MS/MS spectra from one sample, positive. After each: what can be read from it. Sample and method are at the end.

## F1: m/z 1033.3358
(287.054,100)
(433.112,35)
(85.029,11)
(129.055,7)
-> The ion is C45H61O27+. Class: Flavonoids. Retention time: 3.7 min.
Fragment ions: 85.029: C4H5O2+; 129.055: C6H9O3+; 287.054: C15H11O6+; 433.112: C21H21O10+

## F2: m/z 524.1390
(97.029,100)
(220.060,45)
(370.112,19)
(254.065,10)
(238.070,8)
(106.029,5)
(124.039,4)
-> Ion formula probably C23H26NO13+. Retention time: 4.0 min.
Fragment ions: 97.029: C5H5O2+; 106.029: C6H4NO+; 124.039: C6H6NO2+; 220.060: C11H10NO4+; 238.070: C11H12NO5+; 254.065: C11H12NO6+; 370.112: C16H20NO9+ loss of C7H6O4

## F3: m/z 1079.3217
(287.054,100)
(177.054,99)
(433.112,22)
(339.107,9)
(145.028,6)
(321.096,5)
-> The ion is C49H59O27+. Retention time: 4.2 min.
Fragment ions: 145.028: C9H5O2+; 177.054: C10H9O3+; 287.054: C15H11O6+; 321.096: C16H17O7+; 339.107: C16H19O8+; 433.112: C21H21O10+

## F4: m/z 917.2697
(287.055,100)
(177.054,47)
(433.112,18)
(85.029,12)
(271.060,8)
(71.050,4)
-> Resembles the [M+H]+ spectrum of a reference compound (CC1OC(OCC2OC(Oc3c(-c4ccc(O)cc4)oc4cc(OC5OC(C)C(O)C(O)C5O)cc(O)c4c3=O)C(O)C(O)C2OC(=O)C=Cc2ccc(O)cc2)C(O)C(O)C1O, m/z 887.2604); the precursor differs by +CH2O. So [M+H]+ of C43H48O22. The scaffold is a hypothesis. Retention time: 4.4 min.
Fragment ions: 71.050: C4H7O+; 85.029: C4H5O2+; 177.054: C10H9O3+; 287.055: C15H11O6+; 433.112: C21H21O10+

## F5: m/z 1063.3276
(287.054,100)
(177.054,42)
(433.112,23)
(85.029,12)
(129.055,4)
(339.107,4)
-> The ion is C49H59O26+. Class: Flavonoids. Retention time: 4.4 min.
Fragment ions: 85.029: C4H5O2+; 129.055: C6H9O3+; 177.054: C10H9O3+; 287.054: C15H11O6+; 339.107: C16H19O8+; 433.112: C21H21O10+

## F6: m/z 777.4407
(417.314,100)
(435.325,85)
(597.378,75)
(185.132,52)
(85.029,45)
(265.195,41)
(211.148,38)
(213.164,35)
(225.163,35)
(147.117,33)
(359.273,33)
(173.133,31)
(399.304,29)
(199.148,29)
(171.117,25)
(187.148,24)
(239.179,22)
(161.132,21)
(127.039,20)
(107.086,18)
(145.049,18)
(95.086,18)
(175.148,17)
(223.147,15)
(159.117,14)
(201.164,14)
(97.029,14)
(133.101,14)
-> The ion is C42H65O13+. Retention time: 4.5 min.
Fragment ions: 85.029: C4H5O2+; 95.086: C7H11+; 97.029: C5H5O2+; 107.086: C8H11+; 127.039: C6H7O3+; 133.101: C10H13+; 145.049: C6H9O4+; 147.117: C11H15+; 159.117: C12H15+; 161.132: C12H17+; 171.117: C13H15+; 173.133: C13H17+; 175.148: C13H19+; 185.132: C14H17+; 187.148: C14H19+; 199.148: C15H19+; 201.164: C15H21+; 211.148: C16H19+; 213.164: C16H21+; 223.147: C17H19+; 225.163: C17H21+; 239.179: C18H23+; 265.195: C20H25+; 359.273: C27H35+; 399.304: C30H39+; 417.314: C30H41O+; 435.325: C30H43O2+; 597.378: C36H53O7+ loss of C6H12O6

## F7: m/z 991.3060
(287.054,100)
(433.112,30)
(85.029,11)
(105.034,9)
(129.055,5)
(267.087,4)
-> The ion is C46H55O24+. Class: Flavonoids. Retention time: 4.5 min.
Fragment ions: 85.029: C4H5O2+; 105.034: C7H5O+; 129.055: C6H9O3+; 267.087: C13H15O6+; 287.054: C15H11O6+; 433.112: C21H21O10+

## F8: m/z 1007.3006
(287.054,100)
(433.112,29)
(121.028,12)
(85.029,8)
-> The ion is C46H55O25+. Class: Flavonoids. Retention time: 4.5 min.
Fragment ions: 85.029: C4H5O2+; 121.028: C7H5O2+; 287.054: C15H11O6+; 433.112: C21H21O10+

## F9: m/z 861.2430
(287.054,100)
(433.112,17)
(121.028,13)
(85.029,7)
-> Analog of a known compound (CC1OC(OCC2OC(Oc3c(-c4ccc(O)cc4)oc4cc(OC5OC(C)C(O)C(O)C5O)cc(O)c4c3=O)C(O)C(O)C2OC(=O)C=Cc2ccc(O)cc2)C(O)C(O)C1O); mass difference -26.0157, -C2H2. Formula C40H44O21, [M+H]+. Suggests C2H2 fewer. Treat the relationship as a lead only. Retention time: 4.6 min.
Fragment ions: 85.029: C4H5O2+; 121.028: C7H5O2+; 287.054: C15H11O6+; 433.112: C21H21O10+

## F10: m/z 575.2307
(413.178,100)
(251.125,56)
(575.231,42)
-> Likely formula C24H40O14 ([M+Na]+, ion C24H40NaO14+). Class: Fatty Acyls. Retention time: 4.7 min.
Fragment ions: 251.125: C12H20NaO4+; 413.178: C18H30NaO9+ loss of C6H10O5; 575.231: precursor

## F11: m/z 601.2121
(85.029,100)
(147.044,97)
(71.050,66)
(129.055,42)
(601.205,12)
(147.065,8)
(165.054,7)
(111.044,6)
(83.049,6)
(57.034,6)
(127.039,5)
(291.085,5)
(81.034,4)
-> The ion is C27H37O15+. Retention time: 4.8 min.
Fragment ions: 57.034: C3H5O+; 71.050: C4H7O+; 81.034: C5H5O+; 83.049: C5H7O+; 85.029: C4H5O2+; 111.044: C6H7O2+; 127.039: C6H7O3+; 129.055: C6H9O3+; 147.044: C9H7O2+; 147.065: C6H11O4+; 165.054: C9H9O3+; 291.085: C15H15O6+

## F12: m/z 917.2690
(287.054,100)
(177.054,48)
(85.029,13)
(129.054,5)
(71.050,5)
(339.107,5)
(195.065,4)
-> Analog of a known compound (CC1OC(OCC2OC(Oc3c(-c4ccc(O)cc4)oc4cc(OC5OC(C)C(O)C(O)C5O)cc(O)c4c3=O)C(O)C(O)C2OC(=O)C=Cc2ccc(O)cc2)C(O)C(O)C1O); mass difference +30.0106, +CH2O. Ion C43H49O22+, neutral C43H48O22. The scaffold is a hypothesis. Retention time: 4.9 min.
Fragment ions: 71.050: C4H7O+; 85.029: C4H5O2+; 129.054: C6H9O3+; 177.054: C10H9O3+; 195.065: C10H11O4+; 287.054: C15H11O6+; 339.107: C16H19O8+

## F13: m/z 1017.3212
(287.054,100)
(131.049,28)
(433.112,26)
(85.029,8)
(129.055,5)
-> The ion is C48H57O24+. Class: Flavonoids. Retention time: 4.9 min.
Fragment ions: 85.029: C4H5O2+; 129.055: C6H9O3+; 131.049: C9H7O+; 287.054: C15H11O6+; 433.112: C21H21O10+

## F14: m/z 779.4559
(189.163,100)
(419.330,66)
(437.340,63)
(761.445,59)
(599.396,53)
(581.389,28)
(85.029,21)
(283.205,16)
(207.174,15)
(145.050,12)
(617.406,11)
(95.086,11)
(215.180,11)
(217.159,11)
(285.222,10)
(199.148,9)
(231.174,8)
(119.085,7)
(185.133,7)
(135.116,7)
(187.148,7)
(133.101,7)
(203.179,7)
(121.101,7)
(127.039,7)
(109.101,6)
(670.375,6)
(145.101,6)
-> The ion is C42H67O13+. Retention time: 5.0 min.
Fragment ions: 85.029: C4H5O2+; 95.086: C7H11+; 109.101: C8H13+; 119.085: C9H11+; 127.039: C6H7O3+; 133.101: C10H13+; 135.116: C10H15+; 145.050: C6H9O4+; 145.101: C11H13+; 185.133: C14H17+; 187.148: C14H19+; 189.163: C14H21+; 199.148: C15H19+; 203.179: C15H23+; 207.174: C14H23O+; 215.180: C16H23+; 217.159: C15H21O+; 231.174: C16H23O+; 283.205: C20H27O+; 285.222: C20H29O+; 419.330: C30H43O+; 437.340: C30H45O2+; 581.389: C29H57O11+ loss of C13H10O2; 599.396: C36H55O7+ loss of C6H12O6; 617.406: C36H57O8+ loss of C6H10O5; 761.445: C42H65O12+ loss of H2O

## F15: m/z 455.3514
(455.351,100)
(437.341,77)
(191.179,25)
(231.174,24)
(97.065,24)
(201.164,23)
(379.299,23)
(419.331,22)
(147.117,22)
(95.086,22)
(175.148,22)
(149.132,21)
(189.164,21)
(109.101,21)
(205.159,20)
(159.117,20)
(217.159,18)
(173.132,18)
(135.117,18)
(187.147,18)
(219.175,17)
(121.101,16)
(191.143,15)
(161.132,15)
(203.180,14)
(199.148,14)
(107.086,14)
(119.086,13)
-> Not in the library, but it fragments like 22-Hydoxy-2-hopen-1-one (CC(C)(O)C1CCC2(C)C1CCC1(C)C2CCC2C3(C)C(=O)C=CC(C)(C)C3CCC21C) offset by +13.9793 = +O -H2. That gives C30H46O3 ([M+H]+). Treat the relationship as a lead only. Retention time: 5.0 min.
Fragment ions: 95.086: C7H11+; 97.065: C6H9O+; 107.086: C8H11+; 109.101: C8H13+; 119.086: C9H11+; 135.117: C10H15+; 147.117: C11H15+; 149.132: C11H17+; 159.117: C12H15+; 161.132: C12H17+; 173.132: C13H17+; 175.148: C13H19+; 187.147: C14H19+; 189.164: C14H21+; 191.143: C13H19O+; 191.179: C14H23+; 199.148: C15H19+; 201.164: C15H21+; 203.180: C15H23+; 205.159: C14H21O+; 217.159: C15H21O+; 219.175: C15H23O+; 231.174: C16H23O+; 379.299: C27H39O+ loss of C3H8O2; 419.331: C30H43O+ loss of 2 H2O; 437.341: C30H45O2+ loss of H2O; 455.351: precursor

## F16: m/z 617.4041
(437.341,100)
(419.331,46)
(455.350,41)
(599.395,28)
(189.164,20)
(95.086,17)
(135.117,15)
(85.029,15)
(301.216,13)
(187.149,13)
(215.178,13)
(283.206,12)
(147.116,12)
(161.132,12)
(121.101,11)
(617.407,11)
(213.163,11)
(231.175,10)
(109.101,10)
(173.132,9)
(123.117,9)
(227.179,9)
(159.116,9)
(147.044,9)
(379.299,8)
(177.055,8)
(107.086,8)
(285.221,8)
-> The ion is C36H57O8+. Retention time: 5.0 min.
Fragment ions: 85.029: C4H5O2+; 95.086: C7H11+; 107.086: C8H11+; 109.101: C8H13+; 123.117: C9H15+; 135.117: C10H15+; 147.044: C9H7O2+; 147.116: C11H15+; 159.116: C12H15+; 161.132: C12H17+; 173.132: C13H17+; 177.055: C10H9O3+; 187.149: C14H19+; 189.164: C14H21+; 213.163: C16H21+; 215.178: C16H23+; 227.179: C17H23+; 231.175: C16H23O+; 283.206: C20H27O+; 285.221: C20H29O+; 301.216: C20H29O2+; 379.299: C27H39O+; 419.331: C30H43O+ loss of C6H14O7; 437.341: C30H45O2+ loss of C6H12O6; 455.350: C30H47O3+ loss of C6H10O5; 599.395: C36H55O7+ loss of H2O; 617.407: precursor

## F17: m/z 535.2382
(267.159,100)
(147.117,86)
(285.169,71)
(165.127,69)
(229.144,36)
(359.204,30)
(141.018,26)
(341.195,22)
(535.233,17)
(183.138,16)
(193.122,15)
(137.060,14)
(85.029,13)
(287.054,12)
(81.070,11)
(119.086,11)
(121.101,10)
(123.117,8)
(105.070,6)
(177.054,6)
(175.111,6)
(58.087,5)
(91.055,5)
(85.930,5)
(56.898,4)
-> The ion is C24H39O13+. Retention time: 5.0 min.
Fragment ions: 81.070: C6H9+; 85.029: C4H5O2+; 91.055: C7H7+; 105.070: C8H9+; 119.086: C9H11+; 123.117: C9H15+; 137.060: C8H9O2+; 141.018: C6H5O4+; 147.117: C11H15+; 165.127: C11H17O+; 175.111: C12H15O+; 177.054: C10H9O3+; 183.138: C11H19O2+; 193.122: C12H17O2+; 229.144: C12H21O4+; 267.159: C15H23O4+; 285.169: C15H25O5+; 287.054: C15H11O6+; 341.195: C18H29O6+ loss of C6H10O7; 535.233: precursor

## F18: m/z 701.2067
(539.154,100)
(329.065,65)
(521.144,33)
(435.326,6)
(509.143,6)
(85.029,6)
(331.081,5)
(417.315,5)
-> Likely formula C34H36O16 ([M+H]+, ion C34H37O16+). Class: Isoflavonoids. Retention time: 5.1 min.
Fragment ions: 85.029: C4H5O2+; 329.065: C17H13O7+; 331.081: C17H15O7+; 509.143: C27H25O10+ loss of C7H12O6; 521.144: C28H25O10+ loss of C6H12O6; 539.154: C28H27O11+ loss of C6H10O5

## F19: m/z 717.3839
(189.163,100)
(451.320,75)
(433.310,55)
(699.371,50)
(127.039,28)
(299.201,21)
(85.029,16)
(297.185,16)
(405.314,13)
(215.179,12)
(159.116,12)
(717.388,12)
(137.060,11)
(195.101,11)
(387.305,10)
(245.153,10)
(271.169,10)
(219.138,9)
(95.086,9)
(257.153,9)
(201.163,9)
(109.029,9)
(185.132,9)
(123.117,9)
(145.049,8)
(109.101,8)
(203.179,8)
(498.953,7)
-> The ion is C39H57O12+. Retention time: 5.2 min.
Fragment ions: 85.029: C4H5O2+; 95.086: C7H11+; 109.029: C6H5O2+; 109.101: C8H13+; 123.117: C9H15+; 127.039: C6H7O3+; 137.060: C8H9O2+; 145.049: C6H9O4+; 159.116: C12H15+; 185.132: C14H17+; 189.163: C14H21+; 195.101: C11H15O3+; 201.163: C15H21+; 203.179: C15H23+; 215.179: C16H23+; 219.138: C14H19O2+; 245.153: C16H21O2+; 257.153: C17H21O2+; 271.169: C18H23O2+; 297.185: C20H25O2+; 299.201: C20H27O2+; 387.305: C29H39+; 405.314: C29H41O+; 433.310: C30H41O2+; 451.320: C30H43O3+; 699.371: C39H55O11+ loss of H2O; 717.388: precursor

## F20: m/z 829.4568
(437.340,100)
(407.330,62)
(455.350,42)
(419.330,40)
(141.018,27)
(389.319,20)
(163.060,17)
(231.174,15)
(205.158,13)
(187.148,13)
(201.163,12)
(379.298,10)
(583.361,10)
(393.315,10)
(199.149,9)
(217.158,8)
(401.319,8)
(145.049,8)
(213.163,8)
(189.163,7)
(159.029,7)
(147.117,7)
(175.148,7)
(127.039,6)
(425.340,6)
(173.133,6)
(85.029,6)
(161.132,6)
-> Likely formula C42H68O16 ([M+H]+, ion C42H69O16+). Retention time: 5.5 min.
Fragment ions: 85.029: C4H5O2+; 127.039: C6H7O3+; 141.018: C6H5O4+; 145.049: C6H9O4+; 147.117: C11H15+; 159.029: C6H7O5+; 161.132: C12H17+; 163.060: C6H11O5+; 173.133: C13H17+; 175.148: C13H19+; 187.148: C14H19+; 189.163: C14H21+; 199.149: C15H19+; 201.163: C15H21+; 205.158: C14H21O+; 213.163: C16H21+; 217.158: C15H21O+; 231.174: C16H23O+; 379.298: C27H39O+; 389.319: C29H41+; 393.315: C28H41O+; 401.319: C30H41+; 407.330: C29H43O+; 419.330: C30H43O+; 425.340: C29H45O2+; 437.340: C30H45O2+; 455.350: C30H47O3+

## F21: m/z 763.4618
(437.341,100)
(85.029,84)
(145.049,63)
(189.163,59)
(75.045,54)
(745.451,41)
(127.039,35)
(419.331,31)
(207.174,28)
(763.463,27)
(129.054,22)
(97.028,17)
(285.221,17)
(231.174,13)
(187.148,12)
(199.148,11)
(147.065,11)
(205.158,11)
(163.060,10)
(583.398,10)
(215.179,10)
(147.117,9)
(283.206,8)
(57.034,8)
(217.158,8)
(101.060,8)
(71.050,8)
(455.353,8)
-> Saikosaponin A, CC1OC(OC2CCC3(C)C(CCC4(C)C3C=CC35OCC6(CCC(C)(C)CC63)C(O)CC45C)C2(C)CO)C(O)C(OC2OC(CO)C(O)C(O)C2O)C1O or a close isomer (C42H68O13, [M+H-H2O]+). Retention time: 5.6 min.
Possible structures (probability): Saikosaponin A, CC1OC(OC2CCC3(C)C(CCC4(C)C3C=CC35OCC6(CCC(C)(C)CC63)C(O)CC45C)C2(C)CO)C(O)C(OC2OC(CO)C(O)C(O)C2O)C1O as [M+H-H2O]+ 0.44; Saikosaponin b2, CC1OC(OC2CCC3(C)C(CCC4(C)C3C=CC3=C5CC(C)(C)CCC5(CO)C(O)CC34C)C2(C)CO)C(O)C(OC2OC(CO)C(O)C(O)C2O)C1O as [M+H-H2O]+ 0.06; CC1OC(O)C(OC2CCC3(C)C(CCC4(C)C3C=CC35OCC6(CCC(C)(C)CC63)C(O)CC45C)C2(C)CO)C(OC2OC(CO)C(O)C(O)C2O)C1O as [M+H-H2O]+ 0.04; CC1OC(OC2CCC3(C)C(C2)C(C)(CO)CC2(C)C3C=CC34OCC5(CCC(C)(C)CC53)C(O)CC24C)C(O)C(OC2OC(CO)C(O)C(O)C2O)C1O as [M+H-H2O]+ 0.04; CC1OC(OC2CCC3(C)C(CCC4(C)C3C=CC35OCC6(C=CC(C)(C)CC63)CCC45C)C2(C)CO)C(O)C(OC2OC(CO)C(O)C(O)C2O)C1O as [M+H]+ (in silico) 0.03; none of these 0.39
Fragment ions: 57.034: C3H5O+; 71.050: C4H7O+; 75.045: C3H7O2+; 85.029: C4H5O2+; 97.028: C5H5O2+; 101.060: C5H9O2+; 127.039: C6H7O3+; 129.054: C6H9O3+; 145.049: C6H9O4+; 147.065: C6H11O4+; 147.117: C11H15+; 163.060: C6H11O5+; 187.148: C14H19+; 189.163: C14H21+; 199.148: C15H19+; 205.158: C14H21O+; 207.174: C14H23O+; 215.179: C16H23+; 217.158: C15H21O+; 231.174: C16H23O+; 283.206: C20H27O+; 285.221: C20H29O+; 419.331: C30H43O+; 437.341: C30H45O2+; 455.353: C30H47O3+; 583.398: C36H55O6+ loss of C6H12O6; 745.451: C42H65O11+ loss of H2O; 763.463: precursor

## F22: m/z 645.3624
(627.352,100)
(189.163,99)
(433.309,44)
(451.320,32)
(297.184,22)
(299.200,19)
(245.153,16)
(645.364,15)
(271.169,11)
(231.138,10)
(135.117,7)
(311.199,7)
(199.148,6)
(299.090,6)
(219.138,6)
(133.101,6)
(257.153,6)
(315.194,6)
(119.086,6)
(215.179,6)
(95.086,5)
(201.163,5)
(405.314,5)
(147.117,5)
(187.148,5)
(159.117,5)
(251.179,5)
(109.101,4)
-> The ion is C36H53O10+. Retention time: 5.7 min.
Fragment ions: 95.086: C7H11+; 109.101: C8H13+; 119.086: C9H11+; 133.101: C10H13+; 135.117: C10H15+; 147.117: C11H15+; 159.117: C12H15+; 187.148: C14H19+; 189.163: C14H21+; 199.148: C15H19+; 201.163: C15H21+; 215.179: C16H23+; 219.138: C14H19O2+; 231.138: C15H19O2+; 245.153: C16H21O2+; 251.179: C19H23+; 257.153: C17H21O2+; 271.169: C18H23O2+; 297.184: C20H25O2+; 299.200: C20H27O2+; 311.199: C21H27O2+; 315.194: C20H27O3+; 405.314: C29H41O+; 433.309: C30H41O2+; 451.320: C30H43O3+ loss of C6H10O7; 627.352: C36H51O9+ loss of H2O; 645.364: precursor

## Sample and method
Organism or sample type: Cladrastis kentukea
MS platform: Orbitrap Fusion
Setting: botanical garden, adult live plants
Material: leaf
Project: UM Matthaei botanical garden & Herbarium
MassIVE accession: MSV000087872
